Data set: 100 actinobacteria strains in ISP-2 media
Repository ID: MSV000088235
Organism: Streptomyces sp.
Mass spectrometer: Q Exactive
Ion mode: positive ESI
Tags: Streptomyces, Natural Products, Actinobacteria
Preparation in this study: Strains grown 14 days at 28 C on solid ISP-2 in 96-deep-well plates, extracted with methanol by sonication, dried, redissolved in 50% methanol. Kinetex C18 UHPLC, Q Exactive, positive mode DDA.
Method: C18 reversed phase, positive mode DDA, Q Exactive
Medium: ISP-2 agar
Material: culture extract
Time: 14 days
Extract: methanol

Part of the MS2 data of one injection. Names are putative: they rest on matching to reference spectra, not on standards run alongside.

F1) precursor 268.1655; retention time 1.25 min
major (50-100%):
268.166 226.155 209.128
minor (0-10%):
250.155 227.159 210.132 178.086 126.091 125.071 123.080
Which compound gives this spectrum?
Ion C13H22N3O3+, likely [M+H]+ of C13H21N3O3; structure open. Likely class: Carboxylic acids and derivatives.
Ranked candidates for C13H21N3O3 [M+H]+: CC(=O)NCCCCC1NC(=O)C2CCCN2C1=O (in silico) (21%); something else (79%)
Peak formulas, by exact mass: 268.166 precursor; 226.155 C11H20N3O2+ (C2H2O lost); 209.128 C11H17N2O2+ (C2H5NO lost)

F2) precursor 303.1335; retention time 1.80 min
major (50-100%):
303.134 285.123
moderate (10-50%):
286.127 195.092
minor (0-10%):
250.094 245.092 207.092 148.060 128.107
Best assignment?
Composition C16H19N2O4+; not identified further.
Peak formulas, by exact mass: 303.134 precursor; 285.123 C16H17N2O3+ (H2O lost); 245.092 C13H13N2O3+ (C3H6O lost); 195.092 C13H11N2+; 148.060 C5H10NO4+; 128.107 C7H14NO+

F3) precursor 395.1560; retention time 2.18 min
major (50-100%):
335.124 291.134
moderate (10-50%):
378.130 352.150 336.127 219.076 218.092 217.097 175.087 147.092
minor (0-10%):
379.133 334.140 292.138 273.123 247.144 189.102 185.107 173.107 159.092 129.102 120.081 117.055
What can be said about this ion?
Ion C17H23N4O7+, likely [M+H]+ of C17H22N4O7; structure open.
Ranked candidates for C17H22N4O7 [M+H]+: Cc1cc2nc(C(=O)NC(N)=O)c(=O)n(CC(O)C(O)C(O)CO)c2cc1C (in silico) (11%); something else (89%)
Peak formulas, by exact mass: 378.130 C17H20N3O7+ (NH3 lost); 352.150 C16H22N3O6+ (HNCO lost); 335.124 C16H19N2O6+ (CH4N2O lost); 334.140 C16H20N3O5+ (CH3NO2 lost); 291.134 C15H19N2O4+; 273.123 C15H17N2O3+; 247.144 C14H19N2O2+; 219.076 C11H11N2O3+; 218.092 C11H12N3O2+; 217.097 C12H13N2O2+; 189.102 C11H13N2O+; 185.107 C12H13N2+; 175.087 C10H11N2O+; 173.107 C11H13N2+; 159.092 C10H11N2+; 147.092 C9H11N2+; 129.102 C6H13N2O+; 120.081 C8H10N+; 117.055 C5H9O3+

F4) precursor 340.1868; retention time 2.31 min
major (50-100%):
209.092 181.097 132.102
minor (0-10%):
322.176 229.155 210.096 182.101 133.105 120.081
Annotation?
Ion C16H26N3O5+, likely [M+H]+ of C16H25N3O5; structure open.
Ranked candidates for C16H25N3O5 [M+H]+: CCC(C)C(NC(=O)C1CCCN1C(=O)C1CCC(=O)N1)C(=O)O (in silico) (7%); CC(C)CC(NC(=O)C1CCCN1C(=O)C1CCC(=O)N1)C(=O)O (in silico) (4%); something else (89%)
Peak formulas, by exact mass: 229.155 C11H21N2O3+; 209.092 C10H13N2O3+; 181.097 C9H13N2O2+; 132.102 C6H14NO2+

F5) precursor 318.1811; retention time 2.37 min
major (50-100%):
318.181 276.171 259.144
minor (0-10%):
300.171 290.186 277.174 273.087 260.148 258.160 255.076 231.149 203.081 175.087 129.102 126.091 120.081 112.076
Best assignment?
Ion C17H24N3O3+, likely [M+H]+ of C17H23N3O3; structure open. Likely class: Carboxylic acids and derivatives.
Ranked candidates for C17H23N3O3 [M+H]+: CC(=O)NCCCCC1NC(=O)C(Cc2ccccc2)NC1=O (in silico) (17%); something else (83%)
Peak formulas, by exact mass: 318.181 precursor; 276.171 C15H22N3O2+ (C2H2O lost); 259.144 C15H19N2O2+ (C2H5NO lost); 258.160 C15H20N3O+ (C2H4O2 lost); 231.149 C14H19N2O+ (C3H5NO2 lost); 126.091 C7H12NO+

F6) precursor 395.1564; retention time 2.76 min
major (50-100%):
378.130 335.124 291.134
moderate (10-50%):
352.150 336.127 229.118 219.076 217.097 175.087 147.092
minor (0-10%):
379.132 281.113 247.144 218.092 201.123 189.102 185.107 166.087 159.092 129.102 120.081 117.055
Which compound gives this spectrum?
Ion C17H23N4O7+, likely [M+H]+ of C17H22N4O7; structure open.
Ranked candidates for C17H22N4O7 [M+H]+: Cc1cc2nc(C(=O)NC(N)=O)c(=O)n(CC(O)C(O)C(O)CO)c2cc1C (in silico) (11%); something else (89%)
Peak formulas, by exact mass: 378.130 C17H20N3O7+ (NH3 lost); 352.150 C16H22N3O6+ (HNCO lost); 335.124 C16H19N2O6+ (CH4N2O lost); 291.134 C15H19N2O4+; 281.113 C13H17N2O5+; 247.144 C14H19N2O2+; 229.118 C10H17N2O4+; 219.076 C11H11N2O3+; 218.092 C11H12N3O2+; 217.097 C12H13N2O2+; 201.123 C9H17N2O3+; 189.102 C11H13N2O+; 185.107 C12H13N2+; 175.087 C10H11N2O+; 166.087 C9H12NO2+; 159.092 C10H11N2+; 147.092 C9H11N2+; 129.102 C6H13N2O+; 120.081 C8H10N+; 117.055 C5H9O3+

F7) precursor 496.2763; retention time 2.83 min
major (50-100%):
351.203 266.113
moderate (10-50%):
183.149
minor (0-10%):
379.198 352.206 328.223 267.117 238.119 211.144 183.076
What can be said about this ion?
Ion C23H38N5O7+, likely [M+H]+ of C23H37N5O7; structure open. Likely class: Polypeptides.
Ranked candidates for C23H37N5O7 [M+H]+: CCC(C)C(NC(=O)C1CCCN1C(=O)CNC(=O)C1CCC(=O)N1)C(=O)NC(C(=O)O)C(C)C (in silico) (15%); CC(C)CC(NC(=O)C1CCCN1C(=O)CNC(=O)C1CCC(=O)N1)C(=O)NC(C(=O)O)C(C)C (in silico) (4%); something else (81%)
Peak formulas, by exact mass: 379.198 C18H27N4O5+; 351.203 C17H27N4O4+; 328.223 C16H30N3O4+; 266.113 C12H16N3O4+; 211.144 C11H19N2O2+; 183.149 C10H19N2O+

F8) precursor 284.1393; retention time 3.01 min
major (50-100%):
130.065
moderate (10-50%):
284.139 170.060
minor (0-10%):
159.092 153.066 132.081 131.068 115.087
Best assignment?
cyclo(L-Trp-L-Pro), C16H17N3O2, [M+H]+, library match (level 2). SMILES O=C1NC(Cc2c[nH]c3ccccc23)C(=O)N2CCCC12. Class: Organic acids and derivatives / Carboxylic acids and derivatives.
Peak formulas, by exact mass: 284.139 precursor; 170.060 C11H8NO+; 159.092 C10H11N2+ tryptophan immonium; 153.066 C7H9N2O2+ (*C1NC(=O)C2CCCN2C1=O); 132.081 C9H10N+ (*Cc1c[nH]c2ccccc12); 130.065 C9H8N+ indolylmethyl (quinolinium); 115.087 C5H11N2O+

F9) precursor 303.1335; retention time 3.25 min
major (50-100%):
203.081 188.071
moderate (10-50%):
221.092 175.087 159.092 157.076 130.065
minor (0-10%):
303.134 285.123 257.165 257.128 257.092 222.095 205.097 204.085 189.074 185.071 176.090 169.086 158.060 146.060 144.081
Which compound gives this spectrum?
Ion C16H19N2O4+, likely [M+H]+ of C16H18N2O4; structure open.
Peak formulas, by exact mass: 303.134 precursor; 285.123 C16H17N2O3+ (H2O lost); 257.092 C14H13N2O3+ (C2H6O lost); 221.092 C11H13N2O3+ (C5H6O lost); 205.097 C11H13N2O2+ (C5H6O2 lost); 203.081 C11H11N2O2+; 188.071 C11H10NO2+; 185.071 C11H9N2O+; 175.087 C10H11N2O+; 159.092 C10H11N2+; 158.060 C10H8NO+; 157.076 C10H9N2+; 146.060 C9H8NO+; 130.065 C9H8N+

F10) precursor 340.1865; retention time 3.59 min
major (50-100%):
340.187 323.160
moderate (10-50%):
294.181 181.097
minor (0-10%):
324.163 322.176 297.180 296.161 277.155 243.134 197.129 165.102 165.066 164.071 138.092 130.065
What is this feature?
Composition C16H26N3O5+; not identified further.
Peak formulas, by exact mass: 340.187 precursor; 323.160 C16H23N2O5+ (NH3 lost); 296.161 C14H22N3O4+ (C2H4O lost); 294.181 C15H24N3O3+ (CH2O2 lost); 181.097 C9H13N2O2+; 165.102 C9H13N2O+; 165.066 C8H9N2O2+

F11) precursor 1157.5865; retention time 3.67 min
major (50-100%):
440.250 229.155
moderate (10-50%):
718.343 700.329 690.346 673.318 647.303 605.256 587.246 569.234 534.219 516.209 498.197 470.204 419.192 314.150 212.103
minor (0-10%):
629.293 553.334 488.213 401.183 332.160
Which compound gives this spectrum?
No annotation.

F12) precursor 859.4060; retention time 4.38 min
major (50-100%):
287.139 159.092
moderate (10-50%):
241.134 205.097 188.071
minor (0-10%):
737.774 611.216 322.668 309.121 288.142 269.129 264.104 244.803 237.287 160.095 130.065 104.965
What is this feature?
No annotation.

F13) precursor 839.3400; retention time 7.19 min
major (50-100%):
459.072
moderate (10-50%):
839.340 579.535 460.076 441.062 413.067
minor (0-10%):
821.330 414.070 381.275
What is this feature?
Unassigned.

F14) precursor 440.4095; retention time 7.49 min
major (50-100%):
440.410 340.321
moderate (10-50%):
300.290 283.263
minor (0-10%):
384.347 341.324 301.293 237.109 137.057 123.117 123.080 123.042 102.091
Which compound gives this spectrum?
Ion C27H54NO3+, likely [M+H]+ of C27H53NO3; structure open. Likely class: Fatty Acyls.
Ranked candidates for C27H53NO3 [M+H]+: CCCCCCCCCCCCCCCC(=O)OCCN1C(C)(C)CC(O)CC1(C)C (in silico) (21%); something else (79%)
Peak formulas, by exact mass: 440.410 precursor; 384.347 C23H46NO3+ (C4H8 lost); 340.321 C21H42NO2+; 300.290 C18H38NO2+; 283.263 C18H35O2+

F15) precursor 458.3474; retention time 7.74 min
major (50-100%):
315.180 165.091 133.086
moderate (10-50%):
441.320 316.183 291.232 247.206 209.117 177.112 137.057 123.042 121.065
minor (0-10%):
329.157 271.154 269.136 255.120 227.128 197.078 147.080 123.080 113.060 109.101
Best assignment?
Ion C25H48NO6+, likely [M+NH4]+ of C25H44O6; structure open. Likely class: Benzene and substituted derivatives.
Ranked candidates for C25H44O6 [M+NH4]+: CCCCCCC(C)(C)c1ccc(OCCOCCOCCOCCOCCO)cc1 (43%); CCCCCCCCCc1ccc(OCCOCCOCCOCCOCCO)cc1 (11%); CCCCCC(C)(CC)c1ccc(OCCOCCOCCOCCOCCO)cc1 (4%); CCC(C)CCC(CC)c1ccc(OCCOCCOCCOCCOCCO)cc1 (4%); something else (38%)
Peak formulas, by exact mass: 441.320 C25H45O6+ (NH3 lost); 315.180 C16H27O6+; 271.154 C14H23O5+; 247.206 C17H27O+; 227.128 C12H19O4+; 209.117 C12H17O3+; 165.091 C10H13O2+; 147.080 C10H11O+; 123.080 C8H11O+; 121.065 C8H9O+; 113.060 C6H9O2+; 109.101 C8H13+

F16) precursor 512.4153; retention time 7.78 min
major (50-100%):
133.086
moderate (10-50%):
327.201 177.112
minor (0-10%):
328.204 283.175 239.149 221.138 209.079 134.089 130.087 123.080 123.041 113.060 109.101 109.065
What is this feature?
Ion C26H58NO8+, likely [M+NH4]+ of C26H54O8; structure open. Likely class: Organooxygen compounds.
Ranked candidates for C26H54O8 [M+NH4]+: Dodecylheptaglycol, CCCCCCCCCCCCOCCOCCOCCOCCOCCOCCOCCO (38%); CCCCCCCCCCC(C)OCCOCCOCCOCCOCCOCCOCCO (in silico) (4%); CCCCCCCC(CCCC)OCCOCCOCCOCCOCCOCCOCCO (4%); something else (54%)
Peak formulas, by exact mass: 327.201 C14H31O8+; 283.175 C12H27O7+; 239.149 C10H23O6+; 177.112 C8H17O4+; 133.086 C6H13O3+

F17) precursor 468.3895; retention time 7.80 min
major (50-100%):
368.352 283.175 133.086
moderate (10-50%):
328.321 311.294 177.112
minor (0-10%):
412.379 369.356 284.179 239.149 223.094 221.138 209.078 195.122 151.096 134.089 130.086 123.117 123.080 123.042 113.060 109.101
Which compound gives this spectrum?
Composition C24H54NO7+; not identified further. Likely class: Organooxygen compounds.
Peak formulas, by exact mass: 368.352 C23H46NO2+; 283.175 C12H27O7+; 239.149 C10H23O6+; 195.122 C8H19O5+

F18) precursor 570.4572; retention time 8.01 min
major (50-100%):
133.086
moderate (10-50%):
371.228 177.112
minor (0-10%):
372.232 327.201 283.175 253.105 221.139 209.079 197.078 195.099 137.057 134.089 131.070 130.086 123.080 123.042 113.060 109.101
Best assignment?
Ion C29H64NO9+, likely [M+NH4]+ of C29H60O9; structure open. Likely class: Organooxygen compounds.
Ranked candidates for C29H60O9 [M+NH4]+: CCCCCCCCCCCC(C)OCCOCCOCCOCCOCCOCCOCCOCCO (27%); CCCCCCCCCCCCCOCCOCCOCCOCCOCCOCCOCCOCCO (18%); something else (55%)
Peak formulas, by exact mass: 371.228 C16H35O9+; 327.201 C14H31O8+; 221.139 C10H21O5+; 177.112 C8H17O4+; 133.086 C6H13O3+

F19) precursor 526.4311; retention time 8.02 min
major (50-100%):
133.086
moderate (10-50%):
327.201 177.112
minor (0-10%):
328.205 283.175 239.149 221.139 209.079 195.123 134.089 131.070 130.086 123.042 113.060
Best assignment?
Ion C27H60NO8+, likely [M+NH4]+ of C27H56O8; structure open. Likely class: Organooxygen compounds.
Ranked candidates for C27H56O8 [M+NH4]+: CCCCCCCCCCCCCOCCOCCOCCOCCOCCOCCOCCO (17%); CCCCCCCCCCCC(C)OCCOCCOCCOCCOCCOCCOCCO (in silico) (9%); something else (74%)
Peak formulas, by exact mass: 327.201 C14H31O8+; 283.175 C12H27O7+; 239.149 C10H23O6+

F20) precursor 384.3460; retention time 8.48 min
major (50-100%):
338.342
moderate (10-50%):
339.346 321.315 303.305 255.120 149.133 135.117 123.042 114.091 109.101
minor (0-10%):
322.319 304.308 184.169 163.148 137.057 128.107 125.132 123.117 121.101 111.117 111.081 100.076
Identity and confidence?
Ion C23H46NO3+, likely [M+H]+ of C23H45NO3; structure open.
Peak formulas, by exact mass: 338.342 C22H44NO+ (CH2O2 lost); 321.315 C22H41O+ (CH5NO2 lost); 303.305 C22H39+ (CH7NO3 lost); 184.169 C11H22NO+; 163.148 C12H19+; 149.133 C11H17+; 135.117 C10H15+; 128.107 C7H14NO+; 125.132 C9H17+; 123.117 C9H15+; 121.101 C9H13+; 114.091 C6H12NO+; 111.117 C8H15+; 111.081 C7H11O+; 109.101 C8H13+; 100.076 C5H10NO+

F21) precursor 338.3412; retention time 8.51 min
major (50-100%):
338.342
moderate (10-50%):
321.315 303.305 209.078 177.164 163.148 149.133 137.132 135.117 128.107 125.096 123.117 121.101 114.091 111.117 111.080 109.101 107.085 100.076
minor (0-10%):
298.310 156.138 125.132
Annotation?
Tentative: FA 22:1 amide (C22H43NO, [M+H]+). Compound class: fatty acid amide. May be an in-source fragment of F20.
Peak formulas, by exact mass: 338.342 precursor; 321.315 C22H41O+ (NH3 lost); 303.305 C22H39+ (H2O + NH3 lost); 177.164 C13H21+; 163.148 C12H19+; 156.138 C9H18NO+; 149.133 C11H17+; 137.132 C10H17+; 135.117 C10H15+; 128.107 C7H14NO+; 125.132 C9H17+; 123.117 C9H15+; 121.101 C9H13+; 114.091 C6H12NO+; 111.117 C8H15+; 109.101 C8H13+

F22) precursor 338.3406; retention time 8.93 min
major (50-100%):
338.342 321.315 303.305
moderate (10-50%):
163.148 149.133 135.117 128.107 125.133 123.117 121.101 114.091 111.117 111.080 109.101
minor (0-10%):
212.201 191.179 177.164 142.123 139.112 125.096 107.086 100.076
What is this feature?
FA 22:1 amide, C22H43NO, [M+H]+ (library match). The chain is known only by its carbons and double bonds. (fatty acid amide).
Peak formulas, by exact mass: 338.342 precursor; 321.315 C22H41O+ (NH3 lost); 303.305 C22H39+ (H2O + NH3 lost); 212.201 C13H26NO+; 177.164 C13H21+; 163.148 C12H19+; 149.133 C11H17+; 142.123 C8H16NO+; 139.112 C9H15O+; 135.117 C10H15+; 128.107 C7H14NO+; 125.133 C9H17+; 123.117 C9H15+; 121.101 C9H13+; 114.091 C6H12NO+; 111.117 C8H15+; 109.101 C8H13+

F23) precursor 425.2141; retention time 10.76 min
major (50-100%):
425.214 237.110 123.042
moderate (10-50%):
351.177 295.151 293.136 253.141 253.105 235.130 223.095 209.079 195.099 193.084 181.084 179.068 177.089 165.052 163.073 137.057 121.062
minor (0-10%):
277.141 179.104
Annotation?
Ion C20H34NaO8+, likely [M+Na]+ of C20H34O8; structure open.
Peak formulas, by exact mass: 425.214 precursor; 351.177 C17H28NaO6+ (C3H6O2 lost); 295.151 C14H24NaO5+; 293.136 C14H22NaO5+; 277.141 C14H22NaO4+; 253.141 C12H22NaO4+; 253.105 C11H18NaO5+; 237.110 C11H18NaO4+; 235.130 C12H20NaO3+; 223.095 C10H16NaO4+; 209.079 C9H14NaO4+; 195.099 C9H16NaO3+; 193.084 C9H14NaO3+; 181.084 C8H14NaO3+; 179.104 C9H16NaO2+; 179.068 C8H12NaO3+; 177.089 C9H14NaO2+; 165.052 C7H10NaO3+; 163.073 C8H12NaO2+; 137.057 C6H10NaO2+; 123.042 C5H8NaO2+; 121.062 C6H10NaO+

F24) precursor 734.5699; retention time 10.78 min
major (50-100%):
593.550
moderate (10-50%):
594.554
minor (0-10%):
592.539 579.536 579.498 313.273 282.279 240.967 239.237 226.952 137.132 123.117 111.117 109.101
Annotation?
[M+H]+ of PE 35:0, C40H80NO8P (rule-based lipid annotation). Only the total of carbons and double bonds is known.
Peak formulas, by exact mass: 593.550 C38H73O4+; 579.498 C36H67O5+; 239.237 C16H31O+; 123.117 C9H15+; 109.101 C8H13+
